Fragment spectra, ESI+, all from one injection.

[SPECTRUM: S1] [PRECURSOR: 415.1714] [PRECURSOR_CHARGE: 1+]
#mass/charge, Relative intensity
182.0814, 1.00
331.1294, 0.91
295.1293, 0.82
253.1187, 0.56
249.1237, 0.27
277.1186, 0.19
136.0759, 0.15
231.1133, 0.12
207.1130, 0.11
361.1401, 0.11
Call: C18H27N2O9+; most likely C18H26N2O9 as [M+H]+. No structure assigned. RT = 0.7 min

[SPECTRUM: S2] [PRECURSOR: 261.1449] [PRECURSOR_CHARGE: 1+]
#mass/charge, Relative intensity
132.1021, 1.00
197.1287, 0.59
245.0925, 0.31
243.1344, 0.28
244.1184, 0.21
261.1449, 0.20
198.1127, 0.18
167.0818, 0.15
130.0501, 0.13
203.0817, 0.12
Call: Peaks explained: 243.1344 C11H19N2O4+, 197.1287 C10H17N2O2+, 132.1021 C6H14NO2+. C11H21N2O5+; most likely C11H20N2O5 as [M+H]+. No structure assigned. Class: Carboxylic acids and derivatives. RT = 1.2 min.
Possible structures for C11H20N2O5 [M+H]+ (probability): 0.06 gamma-Glutamylleucine, CC(C)CC(NC(=O)CCC(N)C(=O)O)C(=O)O | 0.05 gamma-Glu-Ile, CCC(C)C(NC(=O)CCC(N)C(=O)O)C(=O)O | 0.89 something else

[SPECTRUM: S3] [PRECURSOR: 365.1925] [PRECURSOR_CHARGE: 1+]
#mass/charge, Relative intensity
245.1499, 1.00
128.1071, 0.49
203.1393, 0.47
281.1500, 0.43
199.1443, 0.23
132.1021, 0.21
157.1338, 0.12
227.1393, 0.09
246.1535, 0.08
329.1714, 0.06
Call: Main product ions: 245.1499 C11H21N2O4+, 203.1393 C9H19N2O3+, 128.1071 C7H14NO+. C15H29N2O8+; most likely C15H28N2O8 as [M+H]+. No structure assigned. RT = 1.1 min

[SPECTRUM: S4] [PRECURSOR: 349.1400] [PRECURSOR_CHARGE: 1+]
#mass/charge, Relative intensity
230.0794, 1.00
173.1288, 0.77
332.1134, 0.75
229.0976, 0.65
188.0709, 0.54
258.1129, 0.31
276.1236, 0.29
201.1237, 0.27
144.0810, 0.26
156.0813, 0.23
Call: Fragments: 332.1134 C17H18NO6+, 229.0976 C13H13N2O2+, 188.0709 C11H10NO2+. Ion formula C17H21N2O6+; adduct and structure open. RT = 0.8 min

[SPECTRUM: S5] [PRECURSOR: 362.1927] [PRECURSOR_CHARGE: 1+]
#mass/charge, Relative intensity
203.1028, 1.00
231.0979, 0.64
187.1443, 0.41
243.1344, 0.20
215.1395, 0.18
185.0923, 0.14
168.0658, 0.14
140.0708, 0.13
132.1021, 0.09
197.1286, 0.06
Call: Peaks explained: 231.0979 C9H15N2O5+, 203.1028 C8H15N2O4+. Ion formula C15H28N3O7+; adduct and structure open. RT = 1.0 min

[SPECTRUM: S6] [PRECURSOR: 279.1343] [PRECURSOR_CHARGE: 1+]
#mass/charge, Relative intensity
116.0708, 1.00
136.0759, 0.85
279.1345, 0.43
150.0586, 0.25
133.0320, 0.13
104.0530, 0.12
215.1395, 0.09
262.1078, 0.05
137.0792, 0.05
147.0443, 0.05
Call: The precursor loses H3N (ammonia) to 262.1078. C14H18N2O4, [M+H]+: tyrosyl-proline or an isomer (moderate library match). NC(Cc1ccc(O)cc1)C(=O)N1CCCC1C(=O)O. RT = 0.6 min

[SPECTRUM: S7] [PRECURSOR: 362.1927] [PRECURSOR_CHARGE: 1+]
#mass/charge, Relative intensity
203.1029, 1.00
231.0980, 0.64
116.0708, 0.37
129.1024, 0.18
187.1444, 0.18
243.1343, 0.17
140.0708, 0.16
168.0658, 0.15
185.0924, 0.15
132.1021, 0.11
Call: Fragments: 231.0980 C9H15N2O5+, 203.1029 C8H15N2O4+, 129.1024 C6H13N2O+, 116.0708 C5H10NO2+. C15H28N3O7+; most likely C15H27N3O7 as [M+H]+. No structure assigned. RT = 1.3 min

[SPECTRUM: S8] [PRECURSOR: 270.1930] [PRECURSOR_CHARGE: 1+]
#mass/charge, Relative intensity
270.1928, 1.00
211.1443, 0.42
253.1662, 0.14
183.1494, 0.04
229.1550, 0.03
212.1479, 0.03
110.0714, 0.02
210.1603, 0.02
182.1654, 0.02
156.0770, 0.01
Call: Peaks explained: 253.1662 C12H21N4O2+, 211.1443 C11H19N2O2+, 183.1494 C10H19N2O+. C12H24N5O2+; most likely C12H23N5O2 as [M+H]+. No structure assigned. RT = 0.7 min.
Possible structures for C12H23N5O2 [M+H]+ (probability): 0.42 cyclo(L-Leu-Arg), CC(C)CC1NC(=O)C(CCCNC(=N)N)NC1=O | 0.04 CCC(C)C1NC(=O)C(CCCNC(=N)N)NC1=O (in silico) | 0.54 something else

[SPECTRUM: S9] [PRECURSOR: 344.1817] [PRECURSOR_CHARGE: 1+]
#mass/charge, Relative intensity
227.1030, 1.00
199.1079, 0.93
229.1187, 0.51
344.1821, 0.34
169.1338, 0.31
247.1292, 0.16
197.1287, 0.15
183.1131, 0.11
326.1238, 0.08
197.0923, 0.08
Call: Assigned ions: 247.1292 C10H19N2O5+, 229.1187 C10H17N2O4+, 227.1030 C10H15N2O4+, 199.1079 C9H15N2O3+, 197.1287 C10H17N2O2+, 169.1338 C9H17N2O+. C15H26N3O6+; most likely C15H25N3O6 as [M+H]+. No structure assigned. RT = 0.6 min.
Possible structures for C15H25N3O6 [M+H]+ (probability): 0.43 Pro-Glu-Val, CC(C)C(NC(=O)C(CCC(=O)O)NC(=O)C1CCCN1)C(=O)O | 0.57 something else

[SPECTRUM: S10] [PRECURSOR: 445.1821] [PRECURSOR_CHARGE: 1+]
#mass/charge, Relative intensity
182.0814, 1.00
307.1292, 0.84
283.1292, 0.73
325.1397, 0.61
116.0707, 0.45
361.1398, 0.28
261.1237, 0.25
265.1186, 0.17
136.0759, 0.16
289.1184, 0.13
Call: Fragment formulas: 325.1397 C15H21N2O6+, 307.1292 C15H19N2O5+, 283.1292 C13H19N2O5+, 182.0814 C9H12NO3+. C19H29N2O10+; most likely C19H28N2O10 as [M+H]+. No structure assigned. RT = 0.7 min

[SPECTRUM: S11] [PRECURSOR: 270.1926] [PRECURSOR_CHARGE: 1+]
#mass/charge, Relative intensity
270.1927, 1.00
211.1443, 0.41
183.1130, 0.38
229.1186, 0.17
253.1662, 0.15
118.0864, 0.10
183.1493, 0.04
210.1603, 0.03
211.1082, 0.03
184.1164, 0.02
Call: Assigned ions: 253.1662 C12H21N4O2+, 211.1443 C11H19N2O2+, 183.1130 C9H15N2O2+, 118.0864 C5H12NO2+. C12H24N5O2+; most likely C12H23N5O2 as [M+H]+. No structure assigned. RT = 1.0 min.
Possible structures for C12H23N5O2 [M+H]+ (probability): 0.50 cyclo(L-Leu-Arg), CC(C)CC1NC(=O)C(CCCNC(=N)N)NC1=O | 0.06 CCC(C)C1NC(=O)C(CCCNC(=N)N)NC1=O (in silico) | 0.44 something else

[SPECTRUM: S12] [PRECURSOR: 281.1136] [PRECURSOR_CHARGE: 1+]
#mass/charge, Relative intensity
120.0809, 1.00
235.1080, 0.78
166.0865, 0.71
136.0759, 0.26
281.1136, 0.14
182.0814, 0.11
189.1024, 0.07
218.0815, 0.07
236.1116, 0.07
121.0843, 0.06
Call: Assigned ions: 235.1080 C12H15N2O3+, 218.0815 C12H12NO3+, 189.1024 C11H13N2O+, 166.0865 C9H12NO2+. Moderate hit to Asp-Phe, NC(CC(=O)O)C(=O)NC(Cc1ccccc1)C(=O)O; C13H16N2O5 as [M+H]+. The formula is firmer than the structure. RT = 1.1 min

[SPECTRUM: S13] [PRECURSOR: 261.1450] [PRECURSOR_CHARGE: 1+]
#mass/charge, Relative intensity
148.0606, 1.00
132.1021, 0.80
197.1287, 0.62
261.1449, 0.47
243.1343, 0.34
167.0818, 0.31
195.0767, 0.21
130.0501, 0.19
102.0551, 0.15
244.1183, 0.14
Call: Main product ions: 243.1343 C11H19N2O4+, 197.1287 C10H17N2O2+, 148.0606 C5H10NO4+, 132.1021 C6H14NO2+. Ion formula C11H21N2O5+; adduct and structure open. Class: Carboxylic acids and derivatives. RT = 0.9 min

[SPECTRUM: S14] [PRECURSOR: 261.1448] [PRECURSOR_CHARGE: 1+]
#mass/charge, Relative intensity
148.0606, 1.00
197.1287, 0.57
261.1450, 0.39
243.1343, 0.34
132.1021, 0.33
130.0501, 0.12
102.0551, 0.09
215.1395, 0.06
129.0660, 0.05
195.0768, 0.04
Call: Assigned ions: 243.1343 C11H19N2O4+, 197.1287 C10H17N2O2+, 148.0606 C5H10NO4+, 132.1021 C6H14NO2+. Ion formula C11H21N2O5+; adduct and structure open. Class: Carboxylic acids and derivatives. RT = 0.8 min

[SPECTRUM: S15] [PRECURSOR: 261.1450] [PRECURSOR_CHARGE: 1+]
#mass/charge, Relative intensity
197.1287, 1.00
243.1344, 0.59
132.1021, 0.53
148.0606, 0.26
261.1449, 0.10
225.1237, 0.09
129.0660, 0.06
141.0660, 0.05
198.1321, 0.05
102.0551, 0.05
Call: Assigned ions: 243.1344 C11H19N2O4+, 197.1287 C10H17N2O2+. Ion formula C11H21N2O5+; adduct and structure open. Class: Carboxylic acids and derivatives. Possibly formed in the source. RT = 0.7 min

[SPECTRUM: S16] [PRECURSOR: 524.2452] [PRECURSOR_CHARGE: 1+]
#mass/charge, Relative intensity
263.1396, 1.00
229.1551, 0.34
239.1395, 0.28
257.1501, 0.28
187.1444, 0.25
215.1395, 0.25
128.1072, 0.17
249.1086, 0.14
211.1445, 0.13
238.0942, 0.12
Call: Fragment formulas: 263.1396 C14H19N2O3+, 229.1551 C11H21N2O3+. C21H38N3O12+; most likely C21H37N3O12 as [M+H]+. No structure assigned. RT = 1.3 min

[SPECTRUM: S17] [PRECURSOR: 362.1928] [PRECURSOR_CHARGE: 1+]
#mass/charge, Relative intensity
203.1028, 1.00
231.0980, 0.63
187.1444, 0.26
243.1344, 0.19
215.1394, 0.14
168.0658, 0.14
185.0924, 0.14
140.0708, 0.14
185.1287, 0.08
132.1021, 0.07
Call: C15H28N3O7+; most likely C15H27N3O7 as [M+H]+. No structure assigned. RT = 1.2 min

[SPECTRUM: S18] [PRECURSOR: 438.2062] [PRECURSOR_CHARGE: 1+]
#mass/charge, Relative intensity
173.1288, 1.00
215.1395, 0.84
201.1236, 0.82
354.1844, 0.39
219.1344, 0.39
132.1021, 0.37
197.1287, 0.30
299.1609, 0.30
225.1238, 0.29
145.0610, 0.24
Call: Fragments: 215.1395 C10H19N2O3+, 173.1288 C8H17N2O2+. C17H32N3O10+; most likely C17H31N3O10 as [M+H]+. No structure assigned. RT = 0.9 min

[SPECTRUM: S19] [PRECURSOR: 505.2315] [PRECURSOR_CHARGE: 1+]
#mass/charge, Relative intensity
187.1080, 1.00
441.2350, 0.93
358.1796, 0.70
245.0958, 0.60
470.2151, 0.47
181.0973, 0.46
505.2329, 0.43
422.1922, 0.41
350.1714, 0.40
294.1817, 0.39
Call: Fragment formulas: 441.2350 C20H33N4O7+, 358.1796 C16H28N3O4S+, 187.1080 C8H15N2O3+, 181.0973 C9H13N2O2+. C21H37N4O8S+; most likely C21H36N4O8S as [M+H]+. No structure assigned. Class: Polypeptides. RT = 0.8 min

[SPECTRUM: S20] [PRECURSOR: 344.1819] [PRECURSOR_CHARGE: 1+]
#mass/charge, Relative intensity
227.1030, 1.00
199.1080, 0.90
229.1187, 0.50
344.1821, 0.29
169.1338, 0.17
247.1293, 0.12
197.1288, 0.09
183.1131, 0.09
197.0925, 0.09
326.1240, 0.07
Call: Fragment formulas: 247.1293 C10H19N2O5+, 229.1187 C10H17N2O4+, 227.1030 C10H15N2O4+, 199.1080 C9H15N2O3+, 197.1288 C10H17N2O2+, 169.1338 C9H17N2O+. C15H26N3O6+; most likely C15H25N3O6 as [M+H]+. No structure assigned. RT = 0.8 min.
Possible structures for C15H25N3O6 [M+H]+ (probability): 0.43 Pro-Glu-Val, CC(C)C(NC(=O)C(CCC(=O)O)NC(=O)C1CCCN1)C(=O)O | 0.57 something else

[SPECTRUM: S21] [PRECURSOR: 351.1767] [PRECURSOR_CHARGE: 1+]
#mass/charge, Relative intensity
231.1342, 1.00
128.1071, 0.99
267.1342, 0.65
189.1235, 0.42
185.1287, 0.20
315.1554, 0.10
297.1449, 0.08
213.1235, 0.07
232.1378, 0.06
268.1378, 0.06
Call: Fragments: 231.1342 C10H19N2O4+, 128.1071 C7H14NO+. C14H27N2O8+; most likely C14H26N2O8 as [M+H]+. No structure assigned. RT = 0.7 min

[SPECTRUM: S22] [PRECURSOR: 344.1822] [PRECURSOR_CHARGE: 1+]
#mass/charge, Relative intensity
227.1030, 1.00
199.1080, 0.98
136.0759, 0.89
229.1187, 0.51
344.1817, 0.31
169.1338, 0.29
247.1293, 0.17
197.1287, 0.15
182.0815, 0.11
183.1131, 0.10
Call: Peaks explained: 227.1030 C10H15N2O4+, 199.1080 C9H15N2O3+. C15H26N3O6+; most likely C15H25N3O6 as [M+H]+. No structure assigned. RT = 0.9 min

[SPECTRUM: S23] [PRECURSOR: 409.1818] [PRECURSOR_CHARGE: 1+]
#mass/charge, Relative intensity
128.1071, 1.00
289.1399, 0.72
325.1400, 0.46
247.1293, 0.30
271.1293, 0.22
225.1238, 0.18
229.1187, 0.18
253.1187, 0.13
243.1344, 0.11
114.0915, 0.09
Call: Fragment formulas: 325.1400 C15H21N2O6+, 289.1399 C12H21N2O6+, 247.1293 C10H19N2O5+, 128.1071 C7H14NO+. C16H29N2O10+; most likely C16H28N2O10 as [M+H]+. No structure assigned. RT = 0.6 min

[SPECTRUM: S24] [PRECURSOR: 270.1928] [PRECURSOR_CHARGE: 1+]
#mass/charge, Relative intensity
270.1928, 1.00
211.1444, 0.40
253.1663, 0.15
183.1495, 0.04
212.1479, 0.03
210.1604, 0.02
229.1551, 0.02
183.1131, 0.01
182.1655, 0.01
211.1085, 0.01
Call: Main product ions: 253.1663 C12H21N4O2+, 211.1444 C11H19N2O2+, 210.1604 C11H20N3O+, 183.1495 C10H19N2O+. C12H24N5O2+; most likely C12H23N5O2 as [M+H]+. No structure assigned. RT = 0.9 min.
Possible structures for C12H23N5O2 [M+H]+ (probability): 0.42 cyclo(L-Leu-Arg), CC(C)CC1NC(=O)C(CCCNC(=N)N)NC1=O | 0.04 CCC(C)C1NC(=O)C(CCCNC(=N)N)NC1=O (in silico) | 0.54 something else

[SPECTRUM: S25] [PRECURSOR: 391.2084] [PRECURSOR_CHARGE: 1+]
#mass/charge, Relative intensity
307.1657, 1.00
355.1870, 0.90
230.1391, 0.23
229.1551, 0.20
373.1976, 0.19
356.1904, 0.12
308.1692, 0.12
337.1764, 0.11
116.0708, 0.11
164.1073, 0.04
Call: C17H31N2O8+; most likely C17H30N2O8 as [M+H]+. No structure assigned. RT = 1.1 min.
Possible structures for C17H30N2O8 [M+H]+ (probability): 0.15 CC(C)CC(NCC(=O)C(O)C(O)C(O)CO)C(=O)N1CCCC1C(=O)O (in silico) | 0.85 something else

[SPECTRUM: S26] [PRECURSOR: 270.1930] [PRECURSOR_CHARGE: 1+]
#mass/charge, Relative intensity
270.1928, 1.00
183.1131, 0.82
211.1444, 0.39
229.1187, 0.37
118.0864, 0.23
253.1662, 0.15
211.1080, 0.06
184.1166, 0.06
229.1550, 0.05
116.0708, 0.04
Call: Fragment formulas: 253.1662 C12H21N4O2+, 211.1444 C11H19N2O2+, 183.1131 C9H15N2O2+, 118.0864 C5H12NO2+, 116.0708 C5H10NO2+. C12H24N5O2+; most likely C12H23N5O2 as [M+H]+. No structure assigned. RT = 1.1 min.
Possible structures for C12H23N5O2 [M+H]+ (probability): 0.50 cyclo(L-Leu-Arg), CC(C)CC1NC(=O)C(CCCNC(=N)N)NC1=O | 0.06 CCC(C)C1NC(=O)C(CCCNC(=N)N)NC1=O (in silico) | 0.44 something else

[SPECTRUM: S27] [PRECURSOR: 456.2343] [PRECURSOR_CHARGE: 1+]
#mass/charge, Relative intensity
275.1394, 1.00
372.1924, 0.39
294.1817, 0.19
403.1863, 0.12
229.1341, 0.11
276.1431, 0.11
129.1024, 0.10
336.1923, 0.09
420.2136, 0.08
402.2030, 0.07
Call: Peaks explained: 372.1924 C20H26N3O4+, 294.1817 C15H24N3O3+, 275.1394 C15H19N2O3+. Ion formula C21H34N3O8+; adduct and structure open. Class: Carboxylic acids and derivatives. RT = 0.7 min

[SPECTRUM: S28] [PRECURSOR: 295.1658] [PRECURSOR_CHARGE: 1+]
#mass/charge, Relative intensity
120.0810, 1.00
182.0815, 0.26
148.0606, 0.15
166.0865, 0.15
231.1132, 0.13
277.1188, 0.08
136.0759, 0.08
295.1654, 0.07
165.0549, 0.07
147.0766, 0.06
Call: Peaks explained: 182.0815 C9H12NO3+, 148.0606 C5H10NO4+. C15H23N2O4+; most likely C15H22N2O4 as [M+H]+. No structure assigned. Class: Carboxylic acids and derivatives. RT = 1.0 min

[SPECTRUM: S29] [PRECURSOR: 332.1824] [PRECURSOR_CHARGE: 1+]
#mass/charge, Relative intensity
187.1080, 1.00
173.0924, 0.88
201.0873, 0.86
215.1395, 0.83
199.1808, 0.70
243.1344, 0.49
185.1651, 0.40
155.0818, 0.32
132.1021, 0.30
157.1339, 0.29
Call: Fragment formulas: 201.0873 C8H13N2O4+, 187.1080 C8H15N2O3+, 173.0924 C7H13N2O3+. C14H26N3O6+; most likely C14H25N3O6 as [M+H]+. No structure assigned. RT = 1.0 min

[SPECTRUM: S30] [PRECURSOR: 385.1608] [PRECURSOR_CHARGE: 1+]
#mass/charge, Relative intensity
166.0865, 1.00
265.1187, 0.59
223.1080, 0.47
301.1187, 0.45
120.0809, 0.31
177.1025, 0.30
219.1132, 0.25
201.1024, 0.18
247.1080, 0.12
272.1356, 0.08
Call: C17H25N2O8+; most likely C17H24N2O8 as [M+H]+. No structure assigned. RT = 1.3 min

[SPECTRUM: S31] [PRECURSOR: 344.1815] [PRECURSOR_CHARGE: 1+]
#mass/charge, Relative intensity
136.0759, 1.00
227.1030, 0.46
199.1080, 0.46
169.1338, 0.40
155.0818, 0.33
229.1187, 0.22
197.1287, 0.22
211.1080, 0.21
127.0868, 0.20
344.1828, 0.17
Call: Assigned ions: 227.1030 C10H15N2O4+, 199.1080 C9H15N2O3+. Ion formula C15H26N3O6+; adduct and structure open. RT = 1.2 min

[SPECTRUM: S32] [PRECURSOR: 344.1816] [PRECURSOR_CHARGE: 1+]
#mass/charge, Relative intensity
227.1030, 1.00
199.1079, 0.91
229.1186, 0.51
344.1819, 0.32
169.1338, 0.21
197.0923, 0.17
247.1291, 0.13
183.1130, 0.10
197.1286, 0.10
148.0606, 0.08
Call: Main product ions: 247.1291 C10H19N2O5+, 229.1186 C10H17N2O4+, 227.1030 C10H15N2O4+, 199.1079 C9H15N2O3+, 197.0923 C9H13N2O3+, 169.1338 C9H17N2O+. C15H26N3O6+; most likely C15H25N3O6 as [M+H]+. No structure assigned. RT = 0.7 min.
Possible structures for C15H25N3O6 [M+H]+ (probability): 0.43 Pro-Glu-Val, CC(C)C(NC(=O)C(CCC(=O)O)NC(=O)C1CCCN1)C(=O)O | 0.57 something else

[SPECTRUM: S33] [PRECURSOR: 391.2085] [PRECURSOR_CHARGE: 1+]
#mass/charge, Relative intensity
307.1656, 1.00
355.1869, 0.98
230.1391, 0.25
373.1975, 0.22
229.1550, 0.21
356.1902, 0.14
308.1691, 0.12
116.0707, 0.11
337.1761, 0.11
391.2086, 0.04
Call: Fragments: 355.1869 C17H27N2O6+, 307.1656 C16H23N2O4+, 230.1391 C11H20NO4+. C17H31N2O8+; most likely C17H30N2O8 as [M+H]+. No structure assigned. RT = 1.3 min.
Possible structures for C17H30N2O8 [M+H]+ (probability): 0.15 CC(C)CC(NCC(=O)C(O)C(O)C(O)CO)C(=O)N1CCCC1C(=O)O (in silico) | 0.85 something else

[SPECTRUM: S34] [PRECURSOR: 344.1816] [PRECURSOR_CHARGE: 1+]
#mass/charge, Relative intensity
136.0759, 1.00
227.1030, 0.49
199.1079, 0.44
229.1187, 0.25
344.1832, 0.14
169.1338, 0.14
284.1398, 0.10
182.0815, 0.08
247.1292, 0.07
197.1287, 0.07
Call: Main product ions: 229.1187 C10H17N2O4+, 227.1030 C10H15N2O4+, 199.1079 C9H15N2O3+, 169.1338 C9H17N2O+. C15H26N3O6+; most likely C15H25N3O6 as [M+H]+. No structure assigned. RT = 1.0 min

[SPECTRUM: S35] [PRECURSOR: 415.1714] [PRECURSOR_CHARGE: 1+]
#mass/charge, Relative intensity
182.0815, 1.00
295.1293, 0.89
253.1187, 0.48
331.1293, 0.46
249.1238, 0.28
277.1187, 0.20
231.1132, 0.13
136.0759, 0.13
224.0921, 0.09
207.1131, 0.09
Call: Fragment formulas: 295.1293 C14H19N2O5+, 253.1187 C12H17N2O4+, 182.0815 C9H12NO3+. C18H27N2O9+; most likely C18H26N2O9 as [M+H]+. No structure assigned. RT = 0.6 min

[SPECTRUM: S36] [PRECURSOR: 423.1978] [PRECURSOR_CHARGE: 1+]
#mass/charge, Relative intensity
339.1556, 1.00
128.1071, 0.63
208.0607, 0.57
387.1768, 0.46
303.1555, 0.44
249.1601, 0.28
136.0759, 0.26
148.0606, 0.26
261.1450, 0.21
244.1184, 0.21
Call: C17H31N2O10+; most likely C17H30N2O10 as [M+H]+. No structure assigned. RT = 1.3 min

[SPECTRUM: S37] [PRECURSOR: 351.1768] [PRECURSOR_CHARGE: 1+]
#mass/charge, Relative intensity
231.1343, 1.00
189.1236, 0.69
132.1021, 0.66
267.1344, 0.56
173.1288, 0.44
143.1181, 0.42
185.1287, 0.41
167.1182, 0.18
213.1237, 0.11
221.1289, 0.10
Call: Main product ions: 267.1344 C13H19N2O4+, 231.1343 C10H19N2O4+, 189.1236 C8H17N2O3+, 173.1288 C8H17N2O2+, 143.1181 C7H15N2O+, 132.1021 C6H14NO2+. C14H27N2O8+; most likely C14H26N2O8 as [M+H]+. No structure assigned. RT = 0.9 min

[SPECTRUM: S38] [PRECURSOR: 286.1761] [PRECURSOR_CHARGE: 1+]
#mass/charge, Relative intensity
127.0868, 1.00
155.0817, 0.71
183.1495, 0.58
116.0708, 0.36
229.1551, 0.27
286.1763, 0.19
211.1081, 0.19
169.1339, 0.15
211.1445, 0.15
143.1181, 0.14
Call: Peaks explained: 183.1495 C10H19N2O+, 155.0817 C7H11N2O2+, 127.0868 C6H11N2O+, 116.0708 C5H10NO2+. C13H24N3O4+; most likely C13H23N3O4 as [M+H]+. No structure assigned. RT = 1.2 min.
Possible structures for C13H23N3O4 [M+H]+ (probability): 0.20 Gly-Pro-Ile, CCC(C)C(NC(=O)C1CCCN1C(=O)CN)C(=O)O | 0.17 Gly-Pro-Leu, CC(C)CC(NC(=O)C1CCCN1C(=O)CN)C(=O)O | 0.63 something else

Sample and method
Source: Mycobacterium sp. OK889
Mass spectrometer: Q Exactive
Preparation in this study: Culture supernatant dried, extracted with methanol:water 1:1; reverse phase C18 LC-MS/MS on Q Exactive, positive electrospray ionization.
This injection: method: C18 reverse phase, positive mode, Q Exactive; medium: R2A; strain: Mycobacterium sp. OK889; material: culture supernatant; extract: methanol-water (1:1)
Dataset: Populus trees 153 microbial isolates
Accession: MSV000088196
